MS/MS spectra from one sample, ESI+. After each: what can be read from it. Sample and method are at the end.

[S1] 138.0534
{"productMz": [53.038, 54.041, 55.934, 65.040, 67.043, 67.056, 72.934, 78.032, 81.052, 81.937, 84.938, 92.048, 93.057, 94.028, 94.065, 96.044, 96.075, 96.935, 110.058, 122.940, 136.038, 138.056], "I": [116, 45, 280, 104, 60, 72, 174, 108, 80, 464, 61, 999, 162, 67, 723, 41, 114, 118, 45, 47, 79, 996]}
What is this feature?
Composition C7H8NO2+; not identified further. Class: Pyridines and derivatives. Estimated probability 1.00. It comes off at 0.2 min.
Fragment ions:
  53.038 C4H5+ (C3H3NO2 lost)
  65.040 C5H5+ (C2H3NO2 lost)
  78.032 C5H4N+ (C2H4O2 lost)
  92.048 C6H6N+ (CH2O2 lost)
  94.028 C5H4NO+ (C2H4O lost)
  94.065 C6H8N+ (CO2 lost)
  96.044 C5H6NO+ (C2H2O lost)
  110.058 C6H8NO+ (CO lost)
  138.056 C7H8NO2+ (precursor)

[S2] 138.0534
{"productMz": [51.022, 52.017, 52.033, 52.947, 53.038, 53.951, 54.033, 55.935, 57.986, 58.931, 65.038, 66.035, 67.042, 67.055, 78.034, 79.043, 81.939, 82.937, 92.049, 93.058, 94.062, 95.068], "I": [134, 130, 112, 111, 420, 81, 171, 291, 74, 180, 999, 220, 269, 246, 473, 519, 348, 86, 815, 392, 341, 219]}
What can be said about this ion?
Composition C7H8NO2+; not identified further. Estimated probability 1.00. It comes off at 0.2 min.
Fragment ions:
  51.022 C4H3+ (C3H5NO2 lost)
  52.017 C3H2N+ (C4H6O2 lost)
  53.038 C4H5+ (C3H3NO2 lost)
  54.033 C3H4N+ (C4H4O2 lost)
  65.038 C5H5+ (C2H3NO2 lost)
  66.035 C4H4N+ (C3H4O2 lost)
  67.055 C5H7+ (C2HNO2 lost)
  78.034 C5H4N+ (C2H4O2 lost)
  92.049 C6H6N+ (CH2O2 lost)

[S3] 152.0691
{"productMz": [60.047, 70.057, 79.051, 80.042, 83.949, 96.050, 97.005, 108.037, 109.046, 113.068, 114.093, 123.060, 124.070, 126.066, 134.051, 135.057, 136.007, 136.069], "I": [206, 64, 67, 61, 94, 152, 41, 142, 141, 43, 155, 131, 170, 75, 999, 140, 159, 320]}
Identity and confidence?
No confident match or formula. It comes off at 0.4 min.

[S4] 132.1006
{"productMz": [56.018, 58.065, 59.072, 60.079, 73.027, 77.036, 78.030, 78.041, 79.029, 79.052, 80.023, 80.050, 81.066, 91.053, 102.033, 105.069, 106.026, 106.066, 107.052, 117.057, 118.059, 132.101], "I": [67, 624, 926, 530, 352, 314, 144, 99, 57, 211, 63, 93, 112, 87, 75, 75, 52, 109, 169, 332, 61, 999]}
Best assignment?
Composition C6H14NO2+; not identified further. Estimated probability 1.00. It comes off at 0.8 min.
Candidates, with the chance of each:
  (2-hydroxy-3-oxopropyl)-trimethylazanium, C[N+](C)(C)CC(O)C=O as [M]+ (18%)
  Beta-alanine betaine, C[N+](C)(C)CCC(=O)[O-] as [M+H]+ (14%)
  none of these (68%)
Fragment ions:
  58.065 C3H8N+ (C3H6O2 lost)
  60.079 C3H10N+ (C3H4O2 lost)
  73.027 C3H5O2+ (C3H9N lost)
  80.050 C5H6N+ (CH8O2 lost)
  132.101 C6H14NO2+ (precursor)

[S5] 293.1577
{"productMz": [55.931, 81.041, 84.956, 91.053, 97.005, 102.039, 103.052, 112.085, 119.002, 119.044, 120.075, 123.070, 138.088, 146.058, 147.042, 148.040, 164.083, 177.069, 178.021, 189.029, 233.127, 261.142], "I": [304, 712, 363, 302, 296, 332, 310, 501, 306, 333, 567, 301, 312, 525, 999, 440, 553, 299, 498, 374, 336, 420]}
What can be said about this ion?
No annotation. It comes off at 0.9 min.

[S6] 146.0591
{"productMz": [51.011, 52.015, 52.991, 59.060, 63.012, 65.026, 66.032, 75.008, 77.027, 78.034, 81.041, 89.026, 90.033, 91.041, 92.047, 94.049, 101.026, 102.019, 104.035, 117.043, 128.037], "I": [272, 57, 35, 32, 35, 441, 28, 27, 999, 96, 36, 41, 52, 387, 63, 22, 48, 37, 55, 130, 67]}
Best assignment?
Ion formula probably C9H8NO+. Estimated probability 0.50. It comes off at 1.1 min.
Fragment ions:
  78.034 C5H4N+ (C4H4O lost)
  90.033 C6H4N+ (C3H4O lost)

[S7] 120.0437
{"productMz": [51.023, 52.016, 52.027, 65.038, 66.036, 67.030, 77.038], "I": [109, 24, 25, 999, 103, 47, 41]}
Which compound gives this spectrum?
Composition C7H6NO+; not identified further. Estimated probability 1.00. It comes off at 1.2 min.
Fragment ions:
  51.023 C4H3+ (C3H3NO lost)
  65.038 C5H5+ (C2HNO lost)
  77.038 C6H5+ (HNCO lost)

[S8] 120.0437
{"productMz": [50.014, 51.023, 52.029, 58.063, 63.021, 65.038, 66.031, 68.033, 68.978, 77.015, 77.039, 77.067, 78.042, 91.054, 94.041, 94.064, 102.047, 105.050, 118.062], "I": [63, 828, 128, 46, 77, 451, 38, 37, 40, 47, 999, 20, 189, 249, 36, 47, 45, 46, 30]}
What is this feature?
Composition C7H6NO+; not identified further. Estimated probability 1.00. It comes off at 1.3 min.
Fragment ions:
  51.023 C4H3+ (C3H3NO lost)
  63.021 C5H3+ (C2H3NO lost)
  65.038 C5H5+ (C2HNO lost)
  77.039 C6H5+ (HNCO lost)

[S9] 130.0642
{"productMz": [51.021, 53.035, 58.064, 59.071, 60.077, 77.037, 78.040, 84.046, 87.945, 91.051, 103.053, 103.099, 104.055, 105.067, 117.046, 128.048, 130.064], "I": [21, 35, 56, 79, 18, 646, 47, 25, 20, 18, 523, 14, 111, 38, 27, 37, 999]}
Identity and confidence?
Composition C9H8N+; not identified further. Estimated probability 1.00. It comes off at 1.4 min.
Fragment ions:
  77.037 C6H5+ (C3H3N lost)
  103.053 C8H7+ (HCN lost)
  130.064 C9H8N+ (precursor)

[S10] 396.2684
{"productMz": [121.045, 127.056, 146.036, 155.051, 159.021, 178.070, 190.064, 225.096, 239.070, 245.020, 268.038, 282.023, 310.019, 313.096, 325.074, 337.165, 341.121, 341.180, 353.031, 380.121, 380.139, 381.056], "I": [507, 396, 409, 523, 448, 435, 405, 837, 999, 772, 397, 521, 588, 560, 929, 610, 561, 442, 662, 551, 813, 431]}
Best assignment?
Unknown. It comes off at 1.5 min.

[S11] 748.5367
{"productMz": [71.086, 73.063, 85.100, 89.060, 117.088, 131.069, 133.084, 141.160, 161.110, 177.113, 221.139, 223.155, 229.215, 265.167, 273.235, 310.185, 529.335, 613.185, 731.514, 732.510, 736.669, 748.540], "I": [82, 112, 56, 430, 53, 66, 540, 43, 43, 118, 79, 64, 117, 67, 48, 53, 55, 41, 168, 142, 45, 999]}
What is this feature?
Composition C36H78NO14+; not identified further. Class: Organooxygen compounds. Estimated probability 0.93. It comes off at 2.3 min.
Fragment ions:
  71.086 C5H11+
  73.063 C4H9O+
  85.100 C6H13+
  89.060 C4H9O2+
  131.069 C6H11O3+
  133.084 C6H13O3+
  177.113 C8H17O4+
  221.139 C10H21O5+
  223.155 C10H23O5+
  229.215 C14H29O2+
  310.185 C13H28NO7+
  731.514 C36H75O14+ (NH3 lost)
  732.510 C35H74NO14+ (CH4 lost)
  748.540 C36H78NO14+ (precursor)

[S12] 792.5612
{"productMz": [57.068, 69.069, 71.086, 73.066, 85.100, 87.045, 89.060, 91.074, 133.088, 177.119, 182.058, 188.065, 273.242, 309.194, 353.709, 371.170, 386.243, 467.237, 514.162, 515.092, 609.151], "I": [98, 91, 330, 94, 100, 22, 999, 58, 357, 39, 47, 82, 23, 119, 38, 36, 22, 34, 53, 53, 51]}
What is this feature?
Composition C38H82NO15+; not identified further. Class: Organooxygen compounds. Estimated probability 0.95. It comes off at 2.3 min.
Fragment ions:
  57.068 C4H9+
  69.069 C5H9+
  71.086 C5H11+
  73.066 C4H9O+
  85.100 C6H13+
  89.060 C4H9O2+
  91.074 C4H11O2+
  182.058 C12H8NO+

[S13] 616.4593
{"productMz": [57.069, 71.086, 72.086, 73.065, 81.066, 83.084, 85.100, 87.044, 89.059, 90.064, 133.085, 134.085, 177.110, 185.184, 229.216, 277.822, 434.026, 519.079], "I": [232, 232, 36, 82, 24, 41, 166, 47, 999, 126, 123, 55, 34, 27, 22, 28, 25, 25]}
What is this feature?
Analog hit: Polidocanol | CCCCCCCCCCCCOCCOCCOCCOCCOCCOCCOCCOCCOCCO | [M+NH4]+ | delta +15.9949 | +O. That gives C30H62O11 ([M+NH4]+). The formula is firmer than the structure. It comes off at 2.3 min.
Fragment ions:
  57.069 C4H9+
  71.086 C5H11+
  73.065 C4H9O+
  83.084 C6H11+
  85.100 C6H13+
  87.044 C4H7O2+
  89.059 C4H9O2+
  133.085 C6H13O3+
  177.110 C8H17O4+
  229.216 C14H29O2+

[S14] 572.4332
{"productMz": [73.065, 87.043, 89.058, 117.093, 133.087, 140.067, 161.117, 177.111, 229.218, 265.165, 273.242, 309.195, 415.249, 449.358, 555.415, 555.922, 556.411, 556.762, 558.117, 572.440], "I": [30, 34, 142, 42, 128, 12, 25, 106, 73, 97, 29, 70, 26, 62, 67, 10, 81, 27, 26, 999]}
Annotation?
Composition C28H62NO10+; not identified further. Class: Organooxygen compounds. Estimated probability 1.00. It comes off at 2.4 min.
Fragment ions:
  73.065 C4H9O+
  87.043 C4H7O2+
  89.058 C4H9O2+
  133.087 C6H13O3+
  161.117 C8H17O3+
  177.111 C8H17O4+
  229.218 C14H29O2+
  265.165 C12H25O6+
  273.242 C16H33O3+
  415.249 C18H39O10+
  572.440 C28H62NO10+ (precursor)

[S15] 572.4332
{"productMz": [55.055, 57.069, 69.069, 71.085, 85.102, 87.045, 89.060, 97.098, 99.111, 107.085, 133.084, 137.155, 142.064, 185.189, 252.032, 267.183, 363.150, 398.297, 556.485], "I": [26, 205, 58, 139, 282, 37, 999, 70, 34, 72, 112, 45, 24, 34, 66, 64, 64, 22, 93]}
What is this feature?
C28H62NO10+; most likely C28H58O10 as [M+NH4]+. No structure assigned. Estimated probability 0.94. It comes off at 2.4 min.
Candidates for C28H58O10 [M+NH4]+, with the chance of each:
  CCCCCCCCCCOCCOCCOCCOCCOCCOCCOCCOCCOCCO (53%)
  CC(C)CCCCCCCOCCOCCOCCOCCOCCOCCOCCOCCOCCO (4%)
  none of these (43%)
Fragment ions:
  57.069 C4H9+
  69.069 C5H9+
  71.085 C5H11+
  85.102 C6H13+
  89.060 C4H9O2+
  107.085 C8H11+
  133.084 C6H13O3+

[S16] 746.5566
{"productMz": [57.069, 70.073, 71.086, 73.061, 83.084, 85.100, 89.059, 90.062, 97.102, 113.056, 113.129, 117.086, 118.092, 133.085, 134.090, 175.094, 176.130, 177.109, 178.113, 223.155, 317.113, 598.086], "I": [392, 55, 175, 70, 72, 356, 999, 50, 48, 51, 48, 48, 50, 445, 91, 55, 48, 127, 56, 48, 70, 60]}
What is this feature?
C37H80NO13+; most likely C37H76O13 as [M+NH4]+. No structure assigned. Class: Organooxygen compounds. Estimated probability 0.94. It comes off at 2.6 min.
Candidates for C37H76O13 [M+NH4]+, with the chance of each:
  CCCCCCCCCCCCCOCCOCCOCCOCCOCCOCCOCCOCCOCCOCCOCCOCCO (30%)
  CC(C)CCCCCCCCCCOCCOCCOCCOCCOCCOCCOCCOCCOCCOCCOCCOCCO (6%)
  none of these (64%)
Fragment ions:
  57.069 C4H9+
  71.086 C5H11+
  83.084 C6H11+
  85.100 C6H13+
  89.059 C4H9O2+
  97.102 C7H13+
  133.085 C6H13O3+

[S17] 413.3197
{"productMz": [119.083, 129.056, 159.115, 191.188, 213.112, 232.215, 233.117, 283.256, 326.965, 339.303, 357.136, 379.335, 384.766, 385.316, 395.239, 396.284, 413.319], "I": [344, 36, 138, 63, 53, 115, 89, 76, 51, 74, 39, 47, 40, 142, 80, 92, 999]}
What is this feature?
No annotation. It comes off at 2.9 min.

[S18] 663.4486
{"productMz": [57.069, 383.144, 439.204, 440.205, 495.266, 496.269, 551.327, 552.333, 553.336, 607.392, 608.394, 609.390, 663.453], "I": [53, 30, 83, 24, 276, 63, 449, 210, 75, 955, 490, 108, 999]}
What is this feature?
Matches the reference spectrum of Tris(2,4-di-tert-butylphenyl)phosphate. Formula C42H63O4P, ion [M+H]+, structure CC(C)(C)c1ccc(OP(=O)(Oc2ccc(C(C)(C)C)cc2C(C)(C)C)Oc2ccc(C(C)(C)C)cc2C(C)(C)C)c(C(C)(C)C)c1. Isomers are not excluded. It comes off at 3.7 min.
Fragment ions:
  439.204 C26H32O4P+
  495.266 C30H40O4P+
  551.327 C34H48O4P+
  607.392 C38H56O4P+ (C4H8 lost)
  663.453 C42H64O4P+ (precursor)

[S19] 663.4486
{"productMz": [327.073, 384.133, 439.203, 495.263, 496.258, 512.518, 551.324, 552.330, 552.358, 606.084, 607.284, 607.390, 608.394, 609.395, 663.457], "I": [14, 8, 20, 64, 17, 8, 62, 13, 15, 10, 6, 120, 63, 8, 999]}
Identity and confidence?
[M+H]+ of C42H63O4P. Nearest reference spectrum Tris(2,4-di-tert-butylphenyl)phosphate, CC(C)(C)c1ccc(OP(=O)(Oc2ccc(C(C)(C)C)cc2C(C)(C)C)Oc2ccc(C(C)(C)C)cc2C(C)(C)C)c(C(C)(C)C)c1; the fit is partial, so an isomer is as likely. It comes off at 3.8 min.
Fragment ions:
  439.203 C26H32O4P+
  495.263 C30H40O4P+
  551.324 C34H48O4P+
  607.390 C38H56O4P+ (C4H8 lost)
  663.457 C42H64O4P+ (precursor)

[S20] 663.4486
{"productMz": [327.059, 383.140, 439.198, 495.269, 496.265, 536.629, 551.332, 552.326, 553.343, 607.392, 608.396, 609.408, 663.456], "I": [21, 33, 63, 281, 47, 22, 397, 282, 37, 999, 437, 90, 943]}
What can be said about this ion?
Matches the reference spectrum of Tris(2,4-di-tert-butylphenyl)phosphate. Formula C42H63O4P, ion [M+H]+, structure CC(C)(C)c1ccc(OP(=O)(Oc2ccc(C(C)(C)C)cc2C(C)(C)C)Oc2ccc(C(C)(C)C)cc2C(C)(C)C)c(C(C)(C)C)c1. It comes off at 3.8 min.
Fragment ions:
  383.140 C22H24O4P+
  495.269 C30H40O4P+
  551.332 C34H48O4P+
  607.392 C38H56O4P+ (C4H8 lost)
  663.456 C42H64O4P+ (precursor)

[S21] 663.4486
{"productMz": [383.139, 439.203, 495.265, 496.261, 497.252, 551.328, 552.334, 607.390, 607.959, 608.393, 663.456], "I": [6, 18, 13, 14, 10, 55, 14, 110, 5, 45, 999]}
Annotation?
Tentative: Tris(2,4-di-tert-butylphenyl)phosphate (C42H63O4P, [M+H]+), CC(C)(C)c1ccc(OP(=O)(Oc2ccc(C(C)(C)C)cc2C(C)(C)C)Oc2ccc(C(C)(C)C)cc2C(C)(C)C)c(C(C)(C)C)c1, or a close isomer. It comes off at 3.8 min.
Fragment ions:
  383.139 C22H24O4P+
  439.203 C26H32O4P+
  495.265 C30H40O4P+
  551.328 C34H48O4P+
  607.390 C38H56O4P+ (C4H8 lost)
  663.456 C42H64O4P+ (precursor)

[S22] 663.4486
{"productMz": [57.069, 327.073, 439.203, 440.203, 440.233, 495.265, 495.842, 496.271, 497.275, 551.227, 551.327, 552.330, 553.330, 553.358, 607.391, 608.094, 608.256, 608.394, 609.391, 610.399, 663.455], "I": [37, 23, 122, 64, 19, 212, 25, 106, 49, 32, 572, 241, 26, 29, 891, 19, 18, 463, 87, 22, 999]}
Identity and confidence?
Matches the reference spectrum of Tris(2,4-di-tert-butylphenyl)phosphate. Formula C42H63O4P, ion [M+H]+, structure c1c(C(C)(C)C)ccc(OP(=O)(Oc2ccc(C(C)(C)C)cc2C(C)(C)C)Oc2ccc(C(C)(C)C)cc2C(C)(C)C)c1C(C)(C)C. Isomers are not excluded. Compound class: Organic phosphoric acids and derivatives. It comes off at 3.8 min.
Fragment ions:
  439.203 C26H32O4P+
  495.265 C30H40O4P+
  551.327 C34H48O4P+
  607.391 C38H56O4P+ (C4H8 lost)
  663.455 C42H64O4P+ (precursor)

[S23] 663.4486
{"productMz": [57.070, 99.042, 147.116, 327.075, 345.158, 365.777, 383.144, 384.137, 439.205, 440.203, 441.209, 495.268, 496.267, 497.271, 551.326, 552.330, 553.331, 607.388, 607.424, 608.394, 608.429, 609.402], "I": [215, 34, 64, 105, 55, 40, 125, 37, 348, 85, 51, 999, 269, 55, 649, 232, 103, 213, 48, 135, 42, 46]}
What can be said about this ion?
[M+H]+ of Tris(2,4-di-tert-butylphenyl)phosphate (C42H63O4P); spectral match. CC(C)(C)c1ccc(OP(=O)(Oc2ccc(C(C)(C)C)cc2C(C)(C)C)Oc2ccc(C(C)(C)C)cc2C(C)(C)C)c(C(C)(C)C)c1. It comes off at 3.9 min.
Fragment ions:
  327.075 C18H16O4P+
  439.205 C26H32O4P+
  495.268 C30H40O4P+
  551.326 C34H48O4P+
  607.388 C38H56O4P+ (C4H8 lost)
  609.402 C38H58O4P+ (C4H6 lost)

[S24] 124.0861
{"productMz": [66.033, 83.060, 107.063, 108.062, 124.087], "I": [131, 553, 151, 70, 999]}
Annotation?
Composition C6H10N3+; not identified further. Estimated probability 1.00. It comes off at 4.0 min.
Fragment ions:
  66.033 C4H4N+ (C2H6N2 lost)
  83.060 C4H7N2+ (C2H3N lost)
  124.087 C6H10N3+ (precursor)

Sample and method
Source: Antarctic bacteria
Mass spectrometer: Agilent QTOF
Study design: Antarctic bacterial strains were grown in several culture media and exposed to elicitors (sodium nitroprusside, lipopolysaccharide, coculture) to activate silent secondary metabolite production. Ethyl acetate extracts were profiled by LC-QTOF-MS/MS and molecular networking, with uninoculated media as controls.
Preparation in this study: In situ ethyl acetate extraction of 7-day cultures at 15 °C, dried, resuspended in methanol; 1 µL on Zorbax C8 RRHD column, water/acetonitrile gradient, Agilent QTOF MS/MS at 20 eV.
Sample: medium: IMA; treatment: untreated control
Dataset: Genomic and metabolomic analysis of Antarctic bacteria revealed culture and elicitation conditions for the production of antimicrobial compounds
